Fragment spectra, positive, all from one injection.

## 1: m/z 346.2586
* 79.0543 = 201 C6H7+
* 81.0701 = 370 C6H9+
* 83.0857 = 341 C6H11+
* 93.0699 = 236 C7H9+
* 95.0856 = 260 C7H11+
* 97.1013 = 718 C7H13+
* 99.0805 = 261 C6H11O+
* 107.0855 = 271 C8H11+
* 109.1012 = 173 C8H13+
* 125.0962 = 881 C8H13O+
* 171.1021 = 169 C9H15O3+
* 189.1122 = 999 C9H17O4+
* 277.2156 = 774
* 278.2193 = 180
Result: Ion formula C18H36NO5+; adduct and structure open. (p = 0.91). RT 300 s.

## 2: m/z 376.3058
* 81.0701 = 577 C6H9+
* 99.0815 = 376 C6H11O+
* 109.1012 = 526 C8H13+
* 118.0499 = 639
* 125.0961 = 458 C8H13O+
* 135.1169 = 446 C10H15+
* 155.1089 = 395
* 159.1170 = 359 C12H15+
* 173.1173 = 999 C9H17O3+
* 177.1275 = 513 C12H17O+
* 187.1330 = 693 C10H19O3+
* 203.1279 = 429 C10H19O4+
* 241.1838 = 752
* 277.2159 = 471 C18H29O2+ (C2H13NO3 lost)
Result: Ion formula C20H42NO5+; adduct and structure open. Class: Fatty Acyls. (p = 0.97). RT 297 s.

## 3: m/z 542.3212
* 81.0700 = 78 C6H9+
* 86.0965 = 351 C5H12N+
* 95.0856 = 65 C7H11+
* 104.1070 = 790 C5H14NO+
* 105.1103 = 46
* 109.1012 = 39
* 146.9818 = 999 C2H5NaO4P+
* 337.2733 = 263
* 338.2768 = 73
* 359.2556 = 55
* 483.2481 = 774 C23H41NaO7P+ (C3H9N lost)
* 484.2514 = 252
* 485.2540 = 38
* 542.3214 = 293 C26H50NNaO7P+ precursor
Result: Ion formula C26H50NNaO7P+; adduct and structure open. Class: Glycerophospholipids. (p = 0.99). RT 301 s.

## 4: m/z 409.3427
* 81.0701 = 28 C6H9+
* 84.0809 = 999 C5H10N+
* 85.0841 = 51
* 86.0966 = 25
* 95.0854 = 32 C7H11+
* 129.1024 = 35 C6H13N2O+
* 130.0863 = 122 C6H12NO2+
* 147.1128 = 61 C6H15N2O2+
* 322.3100 = 270
* 323.3142 = 24
* 346.3111 = 91 C23H40NO+ (CH5NO2 lost)
* 347.3133 = 23
* 393.3837 = 110
* 409.3429 = 226 C24H45N2O3+ precursor
Result: [M+H]+ of C24H44N2O3. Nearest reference: FA 18:2 amide of lysine; the fit is partial. Belongs to N-acyl amide. RT 302 s.

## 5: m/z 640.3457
* 81.0701 = 154 C6H9+
* 95.0856 = 116 C7H11+
* 122.0601 = 355 C7H8NO+
* 140.0706 = 271 C7H10NO2+
* 152.0708 = 206 C8H10NO2+
* 170.0814 = 94 C8H12NO3+
* 188.0918 = 400 C8H14NO4+
* 220.0371 = 189 C7H11NO5P+
* 337.2735 = 999 C21H37O3+
* 338.2769 = 270
* 538.2932 = 303 C28H45NO7P+
* 539.2963 = 95
* 556.3038 = 366 C28H47NO8P+ (CH8O4 lost)
* 557.3079 = 149
Result: C29H55NO12P+; most likely C29H54NO12P as [M+H]+. No structure assigned. (p = 0.92). RT 297 s.
Ranked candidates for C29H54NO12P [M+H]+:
CCCCCC=CCC=CCCCCCCCC(=O)OCC(O)COP(=O)(O)OCCNCC1(O)OCC(O)C(O)C1O (39%)
CCCCCC=CCC=CCCCCCCCC(=O)OC(CO)COP(=O)(O)OCCNCC1(O)OCC(O)C(O)C1O (27%)
Hexosyl LPE 18:2, CCCCCC=CCC=CCCCCCCCC(=O)OC(CO)COP(=O)(O)OCCNC1OC(CO)C(O)C(O)C1O (6%)
none of these (28%)

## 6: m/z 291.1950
* 79.0545 = 39 C6H7+
* 81.0700 = 66 C6H9+
* 93.0699 = 60 C7H9+
* 97.1013 = 40 C7H13+
* 105.0701 = 53 C8H9+
* 107.0856 = 56 C8H11+
* 119.0856 = 61 C9H11+
* 131.0856 = 58 C10H11+
* 145.1014 = 56 C11H13+
* 147.0806 = 40 C10H11O+
* 151.1120 = 71 C10H15O+
* 273.1845 = 71 C18H25O2+ (H2O lost)
* 275.2004 = 102
* 291.1951 = 999 C18H27O3+ precursor
Result: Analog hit: FA 18:4;O | [M+H-H2O]+ | delta +15.9949 | +O. That gives C18H27O3+. Treat the relationship as a lead only. RT 298 s.

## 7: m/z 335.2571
* 79.0544 = 413 C6H7+
* 81.0700 = 999 C6H9+
* 91.0542 = 185 C7H7+
* 93.0699 = 639 C7H9+
* 95.0855 = 985 C7H11+
* 105.0699 = 189 C8H9+
* 107.0855 = 391 C8H11+
* 109.1012 = 496 C8H13+
* 119.0855 = 181 C9H11+
* 121.1012 = 348 C9H13+
* 123.1168 = 192 C9H15+
* 133.1013 = 181 C10H13+
* 135.1168 = 330 C10H15+
* 149.1324 = 166 C11H17+
Result: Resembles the [M+H]+ spectrum of FA 20:3 (m/z 307.2632); the precursor differs by +CO. That gives C21H34O3 ([M+H]+). The link is tentative. RT 305 s.

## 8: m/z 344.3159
* 81.0700 = 64 C6H9+
* 83.0857 = 59 C6H11+
* 88.0758 = 999 C4H10NO+
* 95.0856 = 82 C7H11+
* 97.1012 = 63 C7H13+
* 264.2684 = 73 C18H34N+ (C2H8O3 lost)
* 270.2789 = 98 C17H36NO+ (C3H6O2 lost)
* 282.2787 = 570 C18H36NO+ (C2H6O2 lost)
* 283.2822 = 139
* 300.2890 = 573 C18H38NO2+ (C2H4O lost)
* 301.2924 = 144
* 308.2943 = 68 C20H38NO+ (2 H2O lost)
* 326.3051 = 116 C20H40NO2+ (H2O lost)
* 344.3161 = 548 C20H42NO3+ precursor
Result: Ion formula C20H42NO3+; adduct and structure open. (p = 0.99). RT 310 s.

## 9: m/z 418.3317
* 81.0700 = 155 C6H9+
* 83.0856 = 72 C6H11+
* 93.0699 = 64 C7H9+
* 95.0855 = 164 C7H11+
* 105.0699 = 364 C8H9+
* 109.1011 = 78 C8H13+
* 121.1012 = 65 C9H13+
* 164.1071 = 999 C10H14NO+
* 165.1105 = 111
* 280.2630 = 490 C18H34NO+
* 281.2664 = 117
* 298.2734 = 485 C18H36NO2+
* 299.2767 = 108
* 418.3319 = 649 C26H44NO3+ precursor
Result: Ion formula C26H44NO3+; adduct and structure open. (p = 0.99). RT 319 s.

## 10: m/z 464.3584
* 84.0445 = 161 C4H6NO+
* 84.0809 = 171 C5H10N+
* 95.0855 = 145 C7H11+
* 97.0285 = 211 C5H5O2+
* 284.2942 = 378 C18H38NO+
* 308.2941 = 346
* 326.3051 = 502 C20H40NO2+
* 327.3086 = 138
* 410.3264 = 264 C24H44NO4+ (3 H2O lost)
* 428.3372 = 792 C24H46NO5+ (2 H2O lost)
* 429.3404 = 232
* 446.3476 = 999 C24H48NO6+ (H2O lost)
* 447.3511 = 355
* 464.3583 = 396 C24H50NO7+ precursor
Result: C24H50NO7+; most likely C24H49NO7 as [M+H]+. No structure assigned. (p = 0.97). RT 299 s.

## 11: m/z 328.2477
* 81.0701 = 333 C6H9+
* 93.0699 = 257 C7H9+
* 95.0855 = 315 C7H11+
* 105.0699 = 191 C8H9+
* 107.0856 = 297 C8H11+
* 109.1013 = 439 C8H13+
* 119.0855 = 200 C9H11+
* 125.0962 = 999 C8H13O+
* 133.1012 = 660 C10H13+
* 137.0962 = 227 C9H13O+
* 151.1119 = 490 C10H15O+
* 275.2002 = 390 C18H27O2+ (2 H2O + NH3 lost)
* 293.2107 = 296 C18H29O3+ (H2O + NH3 lost)
* 295.2263 = 179
Result: C18H34NO4+; most likely C18H30O4 as [M+NH4]+. No structure assigned. (p = 0.97). RT 314 s.

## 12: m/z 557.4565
* 81.0701 = 194 C6H9+
* 93.0700 = 84 C7H9+
* 95.0856 = 208 C7H11+
* 105.0699 = 117 C8H9+
* 109.1013 = 100 C8H13+
* 119.0856 = 157 C9H11+
* 131.0855 = 94 C10H11+
* 145.1013 = 84 C11H13+
* 161.1326 = 114 C12H17+
* 175.1481 = 87 C13H19+
* 187.1484 = 83 C14H19+
* 521.4354 = 169 C36H57O2+ (2 H2O lost)
* 539.4462 = 121 C36H59O3+ (H2O lost)
* 557.4568 = 999 C36H61O4+ precursor
Result: Best ion formula, uncertain: C36H61O4+. (p = 0.70). RT 312 s.

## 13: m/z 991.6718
* 86.0965 = 142 C5H12N+
* 104.1070 = 913 C5H14NO+
* 105.1103 = 48
* 124.9999 = 49 C2H6O4P+
* 184.0733 = 999 C5H15NO4P+
* 185.0770 = 51
* 258.1100 = 14
* 313.2732 = 21
* 478.3291 = 115
* 479.3324 = 35
* 496.3396 = 592
* 497.3429 = 173
* 498.3470 = 17
* 991.6699 = 13 C48H101N2O14P2+ precursor
Result: Ion formula C48H101N2O14P2+; adduct and structure open. Class: Glycerophospholipids. (p = 0.98). RT 309 s.

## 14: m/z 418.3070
* 83.0606 = 27
* 93.0448 = 22
* 95.0604 = 31
* 95.0855 = 14
* 110.0713 = 999 C5H8N3+
* 111.0680 = 12
* 111.0746 = 58
* 119.0855 = 13
* 156.0769 = 712 C6H10N3O2+
* 157.0808 = 48
* 372.3011 = 46 C23H38N3O+ (CH2O2 lost)
* 373.3050 = 20
* 400.2988 = 13
* 418.3067 = 280 C24H40N3O3+ precursor
Result: C24H40N3O3+; most likely C24H39N3O3 as [M+H]+. No structure assigned. Class: Carboxylic acids and derivatives. (p = 0.99). RT 298 s.

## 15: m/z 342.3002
* 81.0701 = 121 C6H9+
* 83.0856 = 58 C6H11+
* 88.0758 = 999 C4H10NO+
* 93.0699 = 60 C7H9+
* 95.0855 = 148 C7H11+
* 109.1013 = 69 C8H13+
* 121.1012 = 61 C9H13+
* 262.2526 = 50 C18H32N+ (C2H8O3 lost)
* 280.2632 = 386 C18H34NO+ (C2H6O2 lost)
* 281.2669 = 86
* 298.2735 = 345 C18H36NO2+ (C2H4O lost)
* 299.2768 = 82
* 324.2892 = 52 C20H38NO2+ (H2O lost)
* 342.3005 = 494 C20H40NO3+ precursor
Result: Ion formula C20H40NO3+; adduct and structure open. (p = 0.97). RT 301 s.

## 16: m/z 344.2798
* 81.0700 = 371 C6H9+
* 93.0699 = 356 C7H9+
* 95.0856 = 366 C7H11+
* 107.0856 = 222 C8H11+
* 109.1012 = 513 C8H13+
* 119.0855 = 194 C9H11+
* 121.1012 = 228 C9H13+
* 137.0961 = 234 C9H13O+
* 139.1118 = 200 C9H15O+
* 173.1196 = 280 C12H15N+•
* 277.2158 = 999 C18H29O2+ (CH9NO2 lost)
* 278.2192 = 258
* 295.2263 = 367 C18H31O3+ (CH7NO lost)
* 309.2417 = 432 C19H33O3+ (H2O + NH3 lost)
Result: Ion formula C19H38NO4+; adduct and structure open. Class: Fatty Acyls. (p = 1.00). RT 317 s.

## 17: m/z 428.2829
* 75.0266 = 235
* 81.0701 = 34 C6H9+
* 95.0855 = 40 C7H11+
* 102.0550 = 73 C4H8NO2+
* 109.1013 = 25 C8H13+
* 149.0269 = 188 C5H9O3S+
* 166.0534 = 999 C5H12NO3S+
* 167.0568 = 68
* 168.0482 = 23 C8H10NOS+
* 318.2789 = 117 C21H36NO+
* 319.2822 = 29
* 364.2849 = 824 C22H38NO3+ (CH4OS lost)
* 365.2882 = 240
* 366.2917 = 23
Result: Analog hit: FA 18:2 amide of methionine | [M+H]+ | delta +15.9949 | +O. Formula C23H41NO4S, [M+H]+. The link is tentative. RT 315 s.

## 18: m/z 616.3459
* 95.0856 = 69 C7H11+
* 106.0650 = 51 C7H8N+
* 122.0601 = 239 C7H8NO+
* 140.0706 = 158 C7H10NO2+
* 152.0727 = 116
* 170.0835 = 69
* 188.0917 = 258 C8H14NO4+
* 220.0372 = 131 C7H11NO5P+
* 313.2730 = 999 C19H37O3+
* 314.2764 = 239
* 514.2928 = 202 C26H45NO7P+
* 515.2963 = 80
* 532.3034 = 292 C26H47NO8P+ (CH8O4 lost)
* 533.3066 = 93
Result: C27H55NO12P+; most likely C27H54NO12P as [M+H]+. No structure assigned. Class: Glycerophospholipids. (p = 0.93). RT 303 s.
Ranked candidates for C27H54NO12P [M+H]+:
CCCCCCCCCCCCCCCC(=O)OCC(O)COP(=O)(O)OCCNCC1(O)OCC(O)C(O)C1O (24%)
CCCCCCCCCCCCCCCC(=O)OC(CO)COP(=O)(O)OCCNCC1(O)OCC(O)C(O)C1O (9%)
none of these (67%)

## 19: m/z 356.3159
* 81.0700 = 123 C6H9+
* 83.0857 = 62 C6H11+
* 93.0698 = 49 C7H9+
* 95.0855 = 138 C7H11+
* 102.0914 = 999 C5H12NO+
* 103.0947 = 54
* 109.1012 = 72 C8H13+
* 250.2526 = 53 C17H32N+
* 262.2526 = 55 C18H32N+ (C3H10O3 lost)
* 280.2630 = 446 C18H34NO+ (C3H8O2 lost)
* 281.2666 = 98
* 298.2733 = 423 C18H36NO2+ (C3H6O lost)
* 299.2767 = 103
* 356.3160 = 597 C21H42NO3+ precursor
Result: Best ion formula, uncertain: C21H42NO3+. (p = 0.88). RT 307 s.

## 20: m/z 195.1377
* 79.0544 = 357 C6H7+
* 81.0700 = 999 C6H9+
* 93.0699 = 741 C7H9+
* 95.0491 = 439 C6H7O+
* 95.0855 = 370 C7H11+
* 107.0856 = 369 C8H11+ (C4H8O2 lost)
* 135.0440 = 411
* 135.1168 = 395 C10H15+ (C2H4O2 lost)
* 149.1326 = 381 C11H17+ (CH2O2 lost)
* 150.0550 = 636
* 159.1169 = 319 C12H15+ (2 H2O lost)
* 167.0703 = 414
* 178.0499 = 921
* 195.1381 = 357 C12H19O2+ precursor
Result: Ion formula C12H19O2+; adduct and structure open. (p = 1.00). RT 296 s.

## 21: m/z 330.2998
* 75.0636 = 353
* 81.0702 = 97 C6H9+
* 83.0856 = 87 C6H11+
* 86.0601 = 156 C4H8NO+
* 95.0854 = 93 C7H11+
* 130.0864 = 93 C6H12NO2+
* 264.2679 = 106 C18H34N+ (CH6O3 lost)
* 270.2786 = 86 C17H36NO+ (C2H4O2 lost)
* 282.2787 = 463 C18H36NO+ (CH4O2 lost)
* 283.2818 = 99
* 294.2785 = 222 C19H36NO+ (2 H2O lost)
* 300.2888 = 174 C18H38NO2+ (CH2O lost)
* 312.2890 = 242 C19H38NO2+ (H2O lost)
* 330.3000 = 999 C19H40NO3+ precursor
Result: Ion formula C19H40NO3+; adduct and structure open. (p = 0.99). RT 306 s.

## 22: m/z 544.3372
* 81.0700 = 14 C6H9+
* 83.0856 = 13 C6H11+
* 86.0965 = 161 C5H12N+
* 95.0855 = 15 C7H11+
* 104.1069 = 999 C5H14NO+
* 105.1102 = 57
* 146.9817 = 245 C2H5NaO4P+
* 339.2894 = 77
* 340.2926 = 22
* 441.2377 = 12 C21H39NaO6P+
* 485.2635 = 431 C23H43NaO7P+ (C3H9N lost)
* 486.2669 = 133
* 487.2696 = 16
* 544.3369 = 114 C26H52NNaO7P+ precursor
Result: C26H52NO7P, seen as [M+Na]+: LPC 18:1. Compound class: lysophosphatidylcholine. RT 311 s.

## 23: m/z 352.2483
* 81.0700 = 197 C6H9+
* 93.0698 = 147 C7H9+
* 95.0492 = 133 C6H7O+
* 107.0856 = 166 C8H11+
* 140.1433 = 152 C9H18N+
* 151.1117 = 143 C10H15O+
* 154.1224 = 220 C9H16NO+
* 230.1398 = 245 C11H20NO4+
* 275.1992 = 141 C18H27O2+ (C2H7NO2 lost)
* 292.2263 = 425 C18H30NO2+ (C2H4O2 lost)
* 293.2154 = 378
* 310.2373 = 220 C18H32NO3+ (C2H2O lost)
* 334.2383 = 155 C20H32NO3+ (H2O lost)
* 352.2484 = 999 C20H34NO4+ precursor
Result: Ion formula C20H34NO4+; adduct and structure open. (p = 1.00). RT 307 s.

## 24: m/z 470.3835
* 81.0700 = 115 C6H9+
* 93.0700 = 49 C7H9+
* 95.0855 = 125 C7H11+
* 109.1012 = 72 C8H13+
* 198.1489 = 181 C11H20NO2+
* 216.1596 = 873 C11H22NO3+
* 217.1629 = 117
* 218.0657 = 102
* 280.2629 = 329 C18H34NO+
* 281.2661 = 74
* 298.2734 = 353 C18H36NO2+
* 299.2767 = 87
* 452.3731 = 71 C27H50NO4+ (H2O lost)
* 470.3840 = 999 C27H52NO5+ precursor
Result: Best ion formula, uncertain: C27H52NO5+. (p = 0.78). RT 307 s.

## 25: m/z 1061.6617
* 86.0966 = 131 C5H12N+
* 104.1070 = 999 C5H14NO+
* 105.1103 = 46
* 146.9818 = 159 C2H5NaO4P+
* 337.2722 = 32
* 483.1806 = 17
* 483.2483 = 510
* 484.2517 = 114
* 542.3214 = 422
* 543.3240 = 135
Result: Ion formula C52H100N2NaO14P2+; adduct and structure open. Class: Glycerophospholipids. (p = 0.91). RT 303 s.

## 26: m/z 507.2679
* 81.0701 = 40
* 85.1012 = 46 C6H13+
* 95.0856 = 77 C7H11+
* 109.1012 = 42 C8H13+
* 176.9924 = 492 C3H7NaO5P+
* 195.0029 = 999 C3H9NaO6P+
* 196.0065 = 40
* 269.0396 = 70
* 313.2732 = 482 C19H37O3+
* 314.2765 = 128
* 353.2657 = 41 C19H38NaO4+
* 415.2223 = 143
* 489.2584 = 92 C22H43NaO8P+ (H2O lost)
* 507.2690 = 820 C22H45NaO9P+ precursor
Result: [M+Na]+ of LPG 16:0, C22H45O9P. (p = 0.93). RT 310 s.

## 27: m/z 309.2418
* 79.0544 = 261 C6H7+
* 81.0700 = 521 C6H9+
* 83.0856 = 223 C6H11+
* 93.0699 = 450 C7H9+
* 95.0855 = 463 C7H11+
* 107.0855 = 421 C8H11+
* 109.1012 = 371 C8H13+
* 121.1012 = 266 C9H13+
* 133.1011 = 249 C10H13+
* 135.1169 = 268 C10H15+
* 147.1169 = 259 C11H15+
* 277.2157 = 999 C18H29O2+ (CH4O lost)
* 278.2191 = 248
* 309.2419 = 859 C19H33O3+ precursor
Result: Ion formula C19H33O3+; adduct and structure open. Class: Fatty Acyls. (p = 1.00). RT 319 s.

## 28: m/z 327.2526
* 79.0544 = 236 C6H7+
* 81.0700 = 505 C6H9+
* 93.0699 = 407 C7H9+
* 95.0855 = 414 C7H11+
* 107.0855 = 325 C8H11+
* 109.1012 = 380 C8H13+
* 121.1012 = 250 C9H13+
* 139.1117 = 261 C9H15O+
* 165.1274 = 296 C11H17O+
* 249.2210 = 270 C17H29O+ (C2H6O3 lost)
* 277.2157 = 999 C18H29O2+ (CH6O2 lost)
* 278.2188 = 250
* 295.2260 = 291 C18H31O3+ (CH4O lost)
* 309.2416 = 696 C19H33O3+ (H2O lost)
Result: C19H35O4+; most likely C19H34O4 as [M+H]+. No structure assigned. (p = 0.91). RT 319 s.

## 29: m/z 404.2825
* 75.0266 = 240 C3H7S+
* 95.0859 = 30
* 102.0551 = 58 C4H8NO2+
* 148.0790 = 80 C6H14NOS+
* 149.0268 = 165 C5H9O3S+
* 166.0533 = 989 C5H12NO3S+
* 167.0566 = 66
* 284.2657 = 45
* 294.2787 = 182 C19H36NO+
* 295.2816 = 40
* 340.2849 = 999 C20H38NO3+ (CH4OS lost)
* 341.2881 = 244
* 342.2917 = 30
* 404.2808 = 37 C21H42NO4S+ precursor
Result: C21H42NO4S+; most likely C21H41NO4S as [M+H]+. No structure assigned. Class: Carboxylic acids and derivatives. (p = 0.98). RT 321 s.
Ranked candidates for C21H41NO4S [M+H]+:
2-(hexadecanoylamino)-4-methylsulfinylbutanoic acid, CCCCCCCCCCCCCCCC(=O)NC(CCS(C)=O)C(=O)O (in silico) (14%)
none of these (86%)

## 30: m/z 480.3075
* 81.0701 = 77 C6H9+
* 83.0865 = 52 C6H11+
* 95.0856 = 81 C7H11+
* 97.1013 = 55 C7H13+
* 109.1013 = 45 C8H13+
* 121.1027 = 42
* 135.1187 = 34
* 155.0104 = 83 C3H8O5P+
* 265.2525 = 50 C18H33O+
* 308.2940 = 130 C20H38NO+
* 309.2970 = 38
* 339.2896 = 999 C21H39O3+
* 340.2931 = 290
* 341.2951 = 30
Result: Fragments are those of a lysophosphatidylethanolamine. Mass fits LPE 18:1, C23H46NO7P, as [M+H]+. RT 311 s.

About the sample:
Organism: Zea mays
Instrument: Q-Exactive
Preparation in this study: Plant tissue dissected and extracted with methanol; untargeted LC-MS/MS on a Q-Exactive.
Treatment: untreated control
Material: corn plant tissue
Extract: methanol
Title: Corn-Bacillus Interaction V
Tags: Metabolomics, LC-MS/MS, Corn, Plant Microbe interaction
